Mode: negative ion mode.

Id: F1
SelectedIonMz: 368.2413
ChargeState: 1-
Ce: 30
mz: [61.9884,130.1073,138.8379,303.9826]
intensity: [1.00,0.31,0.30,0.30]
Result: Ion formula C18H35NNaO5-; adduct and structure open. This ion alone may not settle the call. Estimated probability 0.91. Retention 21.2 min.

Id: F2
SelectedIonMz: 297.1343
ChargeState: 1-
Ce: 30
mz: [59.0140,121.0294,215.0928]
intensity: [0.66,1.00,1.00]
ion: ["C2H3O2-","C7H5O2-","C10H15O5-"]
Result: Ion formula C15H21O6-; adduct and structure open. Estimated probability 0.92. Retention 19.6 min.

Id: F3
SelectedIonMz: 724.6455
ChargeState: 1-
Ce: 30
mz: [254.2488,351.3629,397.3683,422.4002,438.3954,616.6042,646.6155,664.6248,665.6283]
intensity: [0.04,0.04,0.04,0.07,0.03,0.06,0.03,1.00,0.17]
ion: [null,"C24H47O-",null,"C27H52NO2-",null,"C41H78NO2-",null,"C42H82NO4-",null]
Result: C44H86NO6-; most likely C42H83NO4 as [M+CH3COO]-. No structure assigned. Class: Sphingolipids. Estimated probability 0.99. Retention 18.7 min.

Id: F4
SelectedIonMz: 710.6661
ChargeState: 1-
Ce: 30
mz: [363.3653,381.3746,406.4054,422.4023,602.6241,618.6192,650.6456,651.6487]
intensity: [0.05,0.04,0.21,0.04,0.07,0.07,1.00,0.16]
ion: [null,null,"C27H52NO-",null,"C41H80NO-","C41H80NO2-","C42H84NO3-",null]
Result: [M+CH3COO]- of Cer 42:0;O2, C42H85NO3. Estimated probability 0.98. Retention 19.4 min.

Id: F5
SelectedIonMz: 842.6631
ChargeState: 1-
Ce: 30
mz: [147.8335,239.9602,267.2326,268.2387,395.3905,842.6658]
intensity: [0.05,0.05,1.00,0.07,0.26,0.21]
ion: [null,null,"C17H31O2-",null,"C26H51O2-","C48H93NO8P- precursor"]
Result: C48H93NO8P-; most likely C48H94NO8P as [M-H]-. No structure assigned. Class: Glycerophospholipids. Estimated probability 1.00. Retention 19.5 min.

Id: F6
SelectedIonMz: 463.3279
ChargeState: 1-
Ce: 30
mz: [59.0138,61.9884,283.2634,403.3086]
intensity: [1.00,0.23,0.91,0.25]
ion: ["C2H3O2-",null,"C18H35O2-",null]
Result: Ion formula C24H47O8-; adduct and structure open. This ion alone may not settle the call. Estimated probability 0.91. Retention 20.3 min.

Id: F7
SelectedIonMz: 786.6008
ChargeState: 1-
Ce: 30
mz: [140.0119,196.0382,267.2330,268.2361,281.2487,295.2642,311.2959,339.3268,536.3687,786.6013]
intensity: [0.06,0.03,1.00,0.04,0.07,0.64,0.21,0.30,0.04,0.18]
ion: ["C2H7NO4P-",null,"C17H31O2-",null,"C18H33O2-","C19H35O2-","C20H39O2-","C22H43O2-",null,"C44H85NO8P- precursor"]
Result: [M-H]- of PE 39:1, C44H86NO8P (rule-based lipid annotation). Retention 17.9 min.

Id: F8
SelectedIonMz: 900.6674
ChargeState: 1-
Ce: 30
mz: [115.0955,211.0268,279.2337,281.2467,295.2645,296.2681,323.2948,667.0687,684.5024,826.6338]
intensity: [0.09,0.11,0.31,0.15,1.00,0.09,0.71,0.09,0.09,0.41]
ion: [null,null,"C18H31O2-",null,"C19H35O2-",null,"C21H39O2-",null,null,"C47H89NO8P-"]
Result: Level 3: PC 19:1_21:1 | C48H92NO8P | [M+CH3COO]-. Chain lengths come from the fragments; sn-positions and double-bond positions are open. Retention 17.2 min.

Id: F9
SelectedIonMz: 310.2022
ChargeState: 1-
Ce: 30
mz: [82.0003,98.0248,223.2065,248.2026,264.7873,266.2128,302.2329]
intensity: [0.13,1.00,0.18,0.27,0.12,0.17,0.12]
ion: [null,"C4H4NO2-","C15H27O-","C16H26NO-",null,"C16H28NO2-",null]
Result: C17H28NO4-; most likely C17H29NO4 as [M-H]-. No structure assigned. Estimated probability 0.92. Retention 20.8 min.

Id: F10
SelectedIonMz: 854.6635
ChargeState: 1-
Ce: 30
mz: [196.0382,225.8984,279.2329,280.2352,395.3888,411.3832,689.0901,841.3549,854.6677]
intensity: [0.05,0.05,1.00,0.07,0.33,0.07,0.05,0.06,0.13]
ion: ["C5H11NO5P-",null,"C18H31O2-",null,"C26H51O2-","C26H51O3-",null,null,"C49H93NO8P- precursor"]
Result: phosphatidylethanolamine; PE 18:2_26:0; C49H94NO8P; [M-H]-. Retention 19.2 min.

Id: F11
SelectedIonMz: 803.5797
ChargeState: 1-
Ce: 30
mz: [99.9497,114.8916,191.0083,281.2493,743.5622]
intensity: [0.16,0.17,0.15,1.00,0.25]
ion: [null,null,null,"C18H33O2-",null]
Result: Ion formula C44H84O10P-; adduct and structure open. Class: Glycerophospholipids. Estimated probability 0.93. Retention 17.7 min.

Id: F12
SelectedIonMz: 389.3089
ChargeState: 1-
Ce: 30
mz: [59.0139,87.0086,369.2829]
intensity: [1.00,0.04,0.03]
ion: ["C2H3O2-","C3H3O3-",null]
Result: Formula only (level 4): C22H46O3S, [M-H]-. Retention 17.0 min.

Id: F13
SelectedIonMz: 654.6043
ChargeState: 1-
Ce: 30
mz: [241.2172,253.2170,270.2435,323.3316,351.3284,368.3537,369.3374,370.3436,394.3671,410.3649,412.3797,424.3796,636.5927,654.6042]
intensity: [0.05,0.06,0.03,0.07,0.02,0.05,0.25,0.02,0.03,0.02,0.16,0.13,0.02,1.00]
ion: ["C15H29O2-","C16H29O2-","C16H32NO2-","C22H43O-",null,"C23H46NO2-","C23H45O3-",null,null,"C25H48NO3-","C25H50NO3-","C26H50NO3-","C40H78NO4-","C40H80NO5- precursor"]
Result: Ion formula C40H80NO5-; adduct and structure open. Class: Sphingolipids. Estimated probability 1.00. Retention 17.3 min.

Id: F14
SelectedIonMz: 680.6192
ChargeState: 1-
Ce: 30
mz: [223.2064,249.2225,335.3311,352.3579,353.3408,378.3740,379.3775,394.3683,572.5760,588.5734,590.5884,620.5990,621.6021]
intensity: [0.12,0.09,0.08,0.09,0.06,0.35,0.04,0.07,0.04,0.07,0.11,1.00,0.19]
ion: ["C15H27O-","C17H29O-","C23H43O-","C23H46NO-",null,"C25H48NO-",null,"C25H48NO2-","C39H74NO-","C39H74NO2-","C39H76NO2-","C40H78NO3-",null]
Result: C42H82NO5-; most likely C40H79NO3 as [M+CH3COO]-. No structure assigned. Class: Sphingolipids. Estimated probability 0.99. Retention 18.2 min.

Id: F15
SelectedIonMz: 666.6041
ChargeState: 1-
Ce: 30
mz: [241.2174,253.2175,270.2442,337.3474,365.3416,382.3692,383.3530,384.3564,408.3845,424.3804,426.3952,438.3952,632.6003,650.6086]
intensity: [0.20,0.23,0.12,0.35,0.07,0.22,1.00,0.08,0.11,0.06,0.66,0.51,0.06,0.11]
ion: ["C15H29O2-","C16H29O2-","C16H32NO2-","C23H45O-","C24H45O2-","C24H48NO2-","C24H47O3-",null,"C26H50NO2-","C26H50NO3-","C26H52NO3-","C27H52NO3-",null,null]
Result: Ion formula C41H80NO5-; adduct and structure open. Estimated probability 1.00. Retention 17.9 min.

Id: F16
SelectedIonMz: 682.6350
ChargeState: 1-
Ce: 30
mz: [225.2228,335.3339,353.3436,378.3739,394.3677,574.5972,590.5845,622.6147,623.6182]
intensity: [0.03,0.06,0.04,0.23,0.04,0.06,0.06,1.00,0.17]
ion: [null,null,null,"C25H48NO-",null,null,null,"C40H80NO3-",null]
Result: [M+CH3COO]- of Cer 40:0;O2, C40H81NO3. Estimated probability 0.96. Retention 18.6 min.

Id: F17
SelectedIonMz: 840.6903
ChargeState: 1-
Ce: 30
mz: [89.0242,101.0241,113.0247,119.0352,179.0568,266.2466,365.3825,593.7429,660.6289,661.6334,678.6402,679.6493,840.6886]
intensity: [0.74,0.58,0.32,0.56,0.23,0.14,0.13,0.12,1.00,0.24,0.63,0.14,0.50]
ion: ["C3H5O3-","C4H5O3-","C5H5O3-","C4H7O4-","C6H11O6-",null,null,null,"C43H82NO3-",null,"C43H84NO4-",null,"C49H94NO9- precursor"]
Result: Ion formula C49H94NO9-; adduct and structure open. Estimated probability 0.96. Retention 18.4 min.

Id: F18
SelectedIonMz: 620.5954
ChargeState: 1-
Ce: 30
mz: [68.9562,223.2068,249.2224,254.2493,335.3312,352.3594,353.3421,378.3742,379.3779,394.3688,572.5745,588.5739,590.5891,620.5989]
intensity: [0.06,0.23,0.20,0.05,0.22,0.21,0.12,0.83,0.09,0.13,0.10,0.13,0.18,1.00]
ion: [null,"C15H27O-","C17H29O-","C16H32NO-","C23H43O-","C23H46NO-","C23H45O2-","C25H48NO-",null,"C25H48NO2-",null,"C39H74NO2-","C39H76NO2-","C40H78NO3- precursor"]
Result: [M-H]- of Cer 40:1;O2, C40H79NO3. Estimated probability 0.92. Retention 18.3 min.

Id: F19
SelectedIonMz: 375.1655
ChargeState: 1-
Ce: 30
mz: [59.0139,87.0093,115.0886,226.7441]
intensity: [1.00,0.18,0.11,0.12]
ion: ["C2H3O2-","C3H3O3-",null,null]
Result: Ion formula C17H27O9-; adduct and structure open. Estimated probability 0.96. Retention 18.3 min.

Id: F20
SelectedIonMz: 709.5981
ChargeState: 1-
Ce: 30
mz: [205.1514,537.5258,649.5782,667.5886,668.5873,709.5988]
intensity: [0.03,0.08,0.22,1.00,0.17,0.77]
ion: [null,"C35H69O3-","C41H77O5-","C41H79O6-",null,"C43H81O7- precursor"]
Result: Ion formula C43H81O7-; adduct and structure open. Estimated probability 0.98. Retention 16.7 min.

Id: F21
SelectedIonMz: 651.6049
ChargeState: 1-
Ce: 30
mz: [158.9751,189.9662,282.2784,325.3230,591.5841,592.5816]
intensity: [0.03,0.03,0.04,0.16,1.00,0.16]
ion: [null,null,null,"C20H41N2O-","C38H75N2O2-",null]
Result: C40H79N2O4-; most likely C38H76N2O2 as [M+CH3COO]-. No structure assigned. Estimated probability 0.97. Retention 18.0 min.
Candidates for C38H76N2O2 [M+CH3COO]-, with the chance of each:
- 31% CCCCCCCCCCCCCCCCCC(=O)NCCNC(=O)CCCCCCCCCCCCCCCCC
- 69% something else

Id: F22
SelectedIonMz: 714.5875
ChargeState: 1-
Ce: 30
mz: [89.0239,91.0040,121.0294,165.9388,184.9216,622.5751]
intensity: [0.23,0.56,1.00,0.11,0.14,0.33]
ion: ["C3H5O3-","C2H3O4-","C7H5O2-",null,null,null]
Result: Ion formula C41H80NO8-; adduct and structure open. This ion alone may not settle the call. Estimated probability 0.90. Retention 17.2 min.

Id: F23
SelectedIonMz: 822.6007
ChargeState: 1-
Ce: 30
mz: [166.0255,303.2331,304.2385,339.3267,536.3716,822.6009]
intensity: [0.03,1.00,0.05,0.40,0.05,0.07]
ion: [null,"C20H31O2-",null,"C22H43O2-","C27H55NO7P-","C47H85NO8P- precursor"]
Result: C47H85NO8P-; most likely C47H86NO8P as [M-H]-. No structure assigned. Class: Glycerophospholipids. Estimated probability 0.99. Retention 17.0 min.

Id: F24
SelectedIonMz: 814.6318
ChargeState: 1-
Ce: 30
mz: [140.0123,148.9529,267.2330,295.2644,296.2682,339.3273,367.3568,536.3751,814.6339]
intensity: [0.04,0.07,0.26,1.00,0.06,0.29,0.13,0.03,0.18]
ion: [null,null,"C17H31O2-","C19H35O2-",null,"C22H43O2-",null,null,"C46H89NO8P- precursor"]
Result: PE 41:1, C46H90NO8P, [M-H]-; phosphatidylethanolamine by its class-specific fragments. Retention 18.8 min.

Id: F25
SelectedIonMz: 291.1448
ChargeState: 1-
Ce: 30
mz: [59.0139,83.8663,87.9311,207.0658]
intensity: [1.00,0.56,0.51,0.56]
ion: ["C2H3O2-",null,null,"C11H11O4-"]
Result: Ion formula C13H23O7-; adduct and structure open. This ion alone may not settle the call. Estimated probability 0.93. Retention 26.8 min.

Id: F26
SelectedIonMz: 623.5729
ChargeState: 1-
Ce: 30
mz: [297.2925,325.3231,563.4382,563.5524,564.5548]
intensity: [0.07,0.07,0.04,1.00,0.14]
ion: [null,"C20H41N2O-",null,"C36H71N2O2-",null]
Result: C38H75N2O4-; most likely C36H72N2O2 as [M+CH3COO]-. No structure assigned. Estimated probability 0.97. Retention 16.7 min.
Candidates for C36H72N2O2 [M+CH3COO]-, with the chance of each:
- 12% N-[2-(hexadecanoylamino)ethyl]octadecanamide, CCCCCCCCCCCCCCCCCC(=O)NCCNC(=O)CCCCCCCCCCCCCCC
- 88% something else

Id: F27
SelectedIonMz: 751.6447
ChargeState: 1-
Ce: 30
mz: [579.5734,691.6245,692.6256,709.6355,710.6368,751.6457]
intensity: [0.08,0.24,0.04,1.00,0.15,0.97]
ion: ["C38H75O3-","C44H83O5-",null,"C44H85O6-",null,"C46H87O7- precursor"]
Result: Ion formula C46H87O7-; adduct and structure open. Estimated probability 0.96. Retention 18.2 min.

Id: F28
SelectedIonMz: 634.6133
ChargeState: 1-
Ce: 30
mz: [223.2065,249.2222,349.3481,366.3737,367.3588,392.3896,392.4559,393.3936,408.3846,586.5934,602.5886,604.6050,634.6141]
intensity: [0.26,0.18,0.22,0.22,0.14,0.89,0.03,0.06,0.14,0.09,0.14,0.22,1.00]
ion: ["C15H27O-","C17H29O-","C24H45O-","C24H48NO-","C24H47O2-","C26H50NO-",null,null,"C26H50NO2-","C40H76NO-","C40H76NO2-","C40H78NO2-","C41H80NO3- precursor"]
Result: C41H80NO3-; most likely C41H81NO3 as [M-H]-. No structure assigned. Class: Sphingolipids. Estimated probability 0.99. Retention 18.8 min.

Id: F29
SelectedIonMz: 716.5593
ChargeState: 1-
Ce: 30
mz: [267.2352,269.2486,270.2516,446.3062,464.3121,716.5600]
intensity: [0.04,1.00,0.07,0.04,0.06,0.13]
ion: [null,"C17H33O2-",null,null,null,"C40H79NO7P- precursor"]
Result: C40H79NO7P-; most likely C40H80NO7P as [M-H]-. No structure assigned. Class: Glycerophospholipids. Estimated probability 0.99. Retention 17.0 min.

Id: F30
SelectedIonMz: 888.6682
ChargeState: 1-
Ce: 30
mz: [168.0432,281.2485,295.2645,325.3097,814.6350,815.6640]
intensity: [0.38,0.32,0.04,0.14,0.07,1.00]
ion: ["C4H11NO4P-","C18H33O2-",null,null,"C46H89NO8P-",null]
Result: PC 18:1_21:0, C47H92NO8P, [M+CH3COO]-; phosphatidylcholine by its class-specific fragments. Retention 17.5 min.

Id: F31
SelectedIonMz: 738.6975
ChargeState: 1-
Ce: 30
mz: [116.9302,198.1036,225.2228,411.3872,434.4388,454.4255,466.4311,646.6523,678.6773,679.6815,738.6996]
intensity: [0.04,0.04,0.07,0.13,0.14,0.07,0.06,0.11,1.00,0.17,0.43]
ion: [null,null,"C15H29O-",null,null,"C28H56NO3-",null,"C43H84NO2-","C44H88NO3-",null,"C46H92NO5- precursor"]
Result: C46H92NO5-; most likely C44H89NO3 as [M+CH3COO]-. No structure assigned. Class: Sphingolipids. Estimated probability 0.97. Retention 19.9 min.

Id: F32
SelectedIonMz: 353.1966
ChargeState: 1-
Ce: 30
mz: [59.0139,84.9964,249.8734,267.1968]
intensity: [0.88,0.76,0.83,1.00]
ion: ["C2H3O2-",null,null,"C16H27O3-"]
Result: Ion formula C19H29O6-; adduct and structure open. Estimated probability 0.93. Retention 20.8 min.

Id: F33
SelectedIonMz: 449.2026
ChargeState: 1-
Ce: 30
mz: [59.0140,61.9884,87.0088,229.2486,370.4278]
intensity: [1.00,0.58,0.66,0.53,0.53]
ion: ["C2H3O2-",null,"C3H3O3-",null,null]
Result: Ion formula C20H33O11-; adduct and structure open. This ion alone may not settle the call. Estimated probability 0.94. Retention 17.4 min.

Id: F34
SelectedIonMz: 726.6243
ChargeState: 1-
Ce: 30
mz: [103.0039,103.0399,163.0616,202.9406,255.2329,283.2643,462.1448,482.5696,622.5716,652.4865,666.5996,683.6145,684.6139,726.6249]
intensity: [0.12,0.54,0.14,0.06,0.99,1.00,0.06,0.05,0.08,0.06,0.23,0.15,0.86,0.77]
ion: ["C3H3O4-","C4H7O3-","C6H11O5-",null,"C16H31O2-","C18H35O2-",null,null,null,null,null,null,"C41H82NO6-","C43H84NO7- precursor"]
Result: Tentative composition C43H84NO7-. This ion alone may not settle the call. Estimated probability 0.62. Retention 17.2 min.

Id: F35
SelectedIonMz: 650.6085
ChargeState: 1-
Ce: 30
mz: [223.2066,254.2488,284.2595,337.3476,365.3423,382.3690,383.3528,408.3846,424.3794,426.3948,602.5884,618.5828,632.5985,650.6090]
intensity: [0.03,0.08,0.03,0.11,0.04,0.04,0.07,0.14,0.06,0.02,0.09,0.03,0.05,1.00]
ion: ["C15H27O-","C16H32NO-","C17H34NO2-","C23H45O-","C24H45O2-","C24H48NO2-","C24H47O3-","C26H50NO2-","C26H50NO3-","C26H52NO3-","C40H76NO2-","C40H76NO3-","C41H78NO3-","C41H80NO4- precursor"]
Result: Ion formula C41H80NO4-; adduct and structure open. Estimated probability 1.00. Retention 18.3 min.

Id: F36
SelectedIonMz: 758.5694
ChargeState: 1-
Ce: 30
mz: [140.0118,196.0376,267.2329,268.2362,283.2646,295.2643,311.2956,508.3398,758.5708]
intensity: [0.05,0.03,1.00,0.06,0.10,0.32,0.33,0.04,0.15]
ion: ["C2H7NO4P-",null,"C17H31O2-",null,"C18H35O2-","C19H35O2-","C20H39O2-",null,"C42H81NO8P- precursor"]
Result: phosphatidylethanolamine; PE 17:1_20:0; C42H82NO8P; [M-H]-. Chain lengths come from the fragments; sn-positions and double-bond positions are open. Retention 16.8 min.

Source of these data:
Species: Caenorhabditis elegans
Acquired on: Thermo Orbitrap ID-X Tribrid
Run details: time: day 1 adult; genotype: osm-8(dr170) mutant; material: whole worms (day 1 adults); medium: NGM plates with OP50, 51 mM NaCl; method: negative mode lipidomics, C18; sample source: C.Elegans tissue
Project: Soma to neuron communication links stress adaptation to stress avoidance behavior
